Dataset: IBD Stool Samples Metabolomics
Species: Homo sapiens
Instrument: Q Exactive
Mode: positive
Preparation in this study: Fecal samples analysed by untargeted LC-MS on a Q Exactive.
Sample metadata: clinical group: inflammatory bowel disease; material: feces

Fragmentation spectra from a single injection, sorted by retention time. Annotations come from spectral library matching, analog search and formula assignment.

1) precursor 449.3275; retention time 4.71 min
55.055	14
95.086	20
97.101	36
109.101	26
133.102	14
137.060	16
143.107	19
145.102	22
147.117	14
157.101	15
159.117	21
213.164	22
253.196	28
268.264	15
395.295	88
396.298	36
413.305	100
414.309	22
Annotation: Composition C27H45O5+; not identified further. Class: Steroids and steroid derivatives. (p = 0.99).
Assigned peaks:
- 413.305: C27H41O3+
- 395.295: C27H39O2+
- 213.164: C16H21+
- 159.117: C12H15+
- 157.101: C12H13+
- 147.117: C11H15+
- 145.102: C11H13+
- 143.107: C8H15O2+
- 137.060: C8H9O2+
- 133.102: C10H13+
- 109.101: C8H13+
- 97.101: C7H13+
- 95.086: C7H11+
- 55.055: C4H7+

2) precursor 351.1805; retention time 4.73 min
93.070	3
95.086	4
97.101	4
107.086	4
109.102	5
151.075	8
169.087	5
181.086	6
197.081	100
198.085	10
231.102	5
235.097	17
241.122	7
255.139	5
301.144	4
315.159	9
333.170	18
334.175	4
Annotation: C19H27O6+; most likely C19H26O6 as [M+H]+. No structure assigned. (p = 0.81).
Assigned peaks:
- 333.170: C19H25O5+
- 315.159: C19H23O4+
- 255.139: C17H19O2+
- 241.122: C16H17O2+
- 235.097: C13H15O4+
- 231.102: C14H15O3+
- 197.081: C10H13O4+
- 181.086: C10H13O3+
- 169.087: C9H13O3+
- 151.075: C9H11O2+
- 109.102: C8H13+

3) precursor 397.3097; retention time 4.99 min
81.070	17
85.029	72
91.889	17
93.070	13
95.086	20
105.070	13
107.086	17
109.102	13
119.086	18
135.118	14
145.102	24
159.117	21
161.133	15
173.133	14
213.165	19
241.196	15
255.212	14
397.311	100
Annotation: Composition C27H41O2+; not identified further. Class: Steroids and steroid derivatives. (p = 0.98).
Assigned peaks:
- 397.311: C27H41O2+ (precursor)
- 255.212: C19H27+
- 241.196: C18H25+
- 213.165: C16H21+
- 173.133: C13H17+
- 161.133: C12H17+
- 159.117: C12H15+
- 145.102: C11H13+
- 135.118: C10H15+
- 119.086: C9H11+
- 109.102: C8H13+
- 107.086: C8H11+
- 105.070: C8H9+
- 95.086: C7H11+
- 93.070: C7H9+
- 85.029: C4H5O2+
- 81.070: C6H9+

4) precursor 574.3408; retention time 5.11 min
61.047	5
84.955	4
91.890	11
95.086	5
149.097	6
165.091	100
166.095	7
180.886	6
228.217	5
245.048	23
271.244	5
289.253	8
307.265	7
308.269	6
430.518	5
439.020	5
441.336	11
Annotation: C29H52NO8S+; most likely C29H48O8S as [M+NH4]+. No structure assigned. Class: Prenol lipids. (p = 0.95).
Ranked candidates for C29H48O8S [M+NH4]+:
- Cc1c(C)c2c(c(C)c1OS(=O)(=O)O)CCC(C)(CCCC(C)CCCC(C)(O)CCCC(C)C(=O)O)O2 (in silico) 0.16
- not listed 0.84
Assigned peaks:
- 307.265: C20H35O2+
- 289.253: C20H33O+
- 245.048: C10H13O5S+
- 165.091: C10H13O2+
- 149.097: C10H13O+
- 95.086: C7H11+

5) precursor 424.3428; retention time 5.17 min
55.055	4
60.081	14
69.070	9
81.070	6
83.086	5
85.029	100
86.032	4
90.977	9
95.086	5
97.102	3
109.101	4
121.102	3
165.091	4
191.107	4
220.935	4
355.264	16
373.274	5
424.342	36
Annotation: C25H45NO4, [M+H]+: CAR 18:2 or an isomer (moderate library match). Double-bond position and branching are not determined.
Assigned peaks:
- 424.342: C25H46NO4+ (precursor)
- 121.102: C9H13+
- 109.101: C8H13+
- 97.102: C7H13+
- 95.086: C7H11+
- 85.029: C4H5O2+
- 83.086: C6H11+
- 81.070: C6H9+
- 69.070: C5H9+
- 60.081: C3H10N+
- 55.055: C4H7+

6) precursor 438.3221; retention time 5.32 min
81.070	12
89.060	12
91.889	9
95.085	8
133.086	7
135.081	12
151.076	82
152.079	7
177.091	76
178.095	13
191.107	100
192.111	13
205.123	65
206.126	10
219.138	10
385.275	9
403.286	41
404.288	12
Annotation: C25H44NO5+; most likely C25H40O5 as [M+NH4]+. No structure assigned. (p = 0.96).
Assigned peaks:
- 403.286: C25H39O4+
- 385.275: C25H37O3+
- 219.138: C14H19O2+
- 205.123: C13H17O2+
- 191.107: C12H15O2+
- 177.091: C11H13O2+
- 151.076: C9H11O2+
- 135.081: C9H11O+
- 95.085: C7H11+
- 81.070: C6H9+

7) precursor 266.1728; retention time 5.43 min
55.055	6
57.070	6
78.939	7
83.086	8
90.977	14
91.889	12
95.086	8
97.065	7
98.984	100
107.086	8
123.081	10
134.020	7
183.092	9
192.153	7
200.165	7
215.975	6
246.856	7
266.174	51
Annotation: Composition C13H25NNaO3+; not identified further. This ion alone may not settle the call. (p = 0.91).
Assigned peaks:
- 266.174: C13H25NNaO3+ (precursor)
- 200.165: C11H22NO2+
- 123.081: C8H11O+
- 107.086: C8H11+
- 97.065: C6H9O+
- 95.086: C7H11+
- 83.086: C6H11+
- 57.070: C4H9+
- 55.055: C4H7+

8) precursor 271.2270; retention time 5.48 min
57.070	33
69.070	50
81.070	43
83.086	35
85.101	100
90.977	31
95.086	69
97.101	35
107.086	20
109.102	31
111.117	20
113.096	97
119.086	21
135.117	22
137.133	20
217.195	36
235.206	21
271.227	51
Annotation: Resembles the [M+H]+ spectrum of FA 14:1 (m/z 227.2006); the precursor differs by +C2H4O. So [M+H]+ of C16H30O3. The formula is firmer than the structure.
Assigned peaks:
- 271.227: C16H31O3+ (precursor)
- 235.206: C16H27O+
- 137.133: C10H17+
- 135.117: C10H15+
- 113.096: C7H13O+
- 111.117: C8H15+
- 109.102: C8H13+
- 107.086: C8H11+
- 97.101: C7H13+
- 95.086: C7H11+
- 85.101: C6H13+
- 83.086: C6H11+
- 81.070: C6H9+
- 69.070: C5H9+
- 57.070: C4H9+

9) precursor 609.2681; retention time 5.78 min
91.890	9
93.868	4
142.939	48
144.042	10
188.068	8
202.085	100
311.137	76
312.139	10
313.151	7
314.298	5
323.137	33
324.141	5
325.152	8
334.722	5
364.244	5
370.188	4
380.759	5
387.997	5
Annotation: C33H38N4NaO6+; most likely C33H38N4O6 as [M+Na]+. No structure assigned. This ion alone may not settle the call. (p = 0.91).
Assigned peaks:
- 323.137: C17H20N2NaO3+
- 313.151: C13H21N4O5+
- 202.085: C10H13NNaO2+
- 188.068: C9H11NNaO2+
- 144.042: C7H7NNaO+

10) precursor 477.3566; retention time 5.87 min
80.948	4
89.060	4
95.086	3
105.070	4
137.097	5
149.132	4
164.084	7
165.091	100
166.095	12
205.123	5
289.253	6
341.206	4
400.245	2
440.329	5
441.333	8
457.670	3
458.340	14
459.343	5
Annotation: C29H49O5+; most likely C29H48O5 as [M+H]+. No structure assigned. Class: Prenol lipids. (p = 0.91).
Ranked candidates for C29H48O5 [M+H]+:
- Cc1c(C)c2c(c(C)c1O)CCC(C)(CCCC(C)CCCC(C)(O)CCCC(C)C(=O)O)O2 (in silico) 0.15
- CC1=C(C)C(=O)C(CCC(C)(O)CCCC(C)CCCC(C)CCCC(C)C(=O)O)=C(C)C1=O 0.07
- not listed 0.78
Assigned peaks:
- 458.340: C29H46O4+•
- 289.253: C20H33O+
- 205.123: C13H17O2+
- 165.091: C10H13O2+
- 149.132: C11H17+
- 137.097: C9H13O+

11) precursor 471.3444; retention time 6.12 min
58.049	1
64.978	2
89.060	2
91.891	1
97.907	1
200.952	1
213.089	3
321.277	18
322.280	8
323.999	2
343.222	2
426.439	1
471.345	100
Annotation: C28H48NaO4+; most likely C28H48O4 as [M+Na]+. No structure assigned. Class: Prenol lipids. This ion alone may not settle the call. (p = 0.90).
Assigned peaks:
- 471.345: C28H48NaO4+ (precursor)
- 321.277: C19H38NaO2+
- 213.089: C12H14NaO2+

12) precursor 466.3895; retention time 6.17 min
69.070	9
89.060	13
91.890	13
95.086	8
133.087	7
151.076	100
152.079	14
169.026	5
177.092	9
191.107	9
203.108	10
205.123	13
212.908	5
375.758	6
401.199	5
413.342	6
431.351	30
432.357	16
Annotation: C28H52NO4+; most likely C28H48O4 as [M+NH4]+. No structure assigned. Class: Prenol lipids. (p = 0.96).
Assigned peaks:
- 413.342: C28H45O2+
- 205.123: C13H17O2+
- 203.108: C13H15O2+
- 191.107: C12H15O2+
- 177.092: C11H13O2+
- 151.076: C9H11O2+
- 95.086: C7H11+
- 69.070: C5H9+

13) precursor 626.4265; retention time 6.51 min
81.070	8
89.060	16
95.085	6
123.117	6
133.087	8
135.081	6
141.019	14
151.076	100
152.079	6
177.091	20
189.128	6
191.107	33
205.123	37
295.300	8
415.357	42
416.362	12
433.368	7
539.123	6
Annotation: C34H60NO9+; most likely C34H56O9 as [M+NH4]+. No structure assigned. Class: Prenol lipids. (p = 0.95).
Assigned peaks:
- 433.368: C28H49O3+
- 415.357: C28H47O2+
- 295.300: C20H39O+
- 205.123: C13H17O2+
- 191.107: C12H15O2+
- 189.128: C13H17O+
- 177.091: C11H13O2+
- 151.076: C9H11O2+
- 141.019: C6H5O4+
- 135.081: C9H11O+
- 123.117: C9H15+
- 95.085: C7H11+
- 81.070: C6H9+
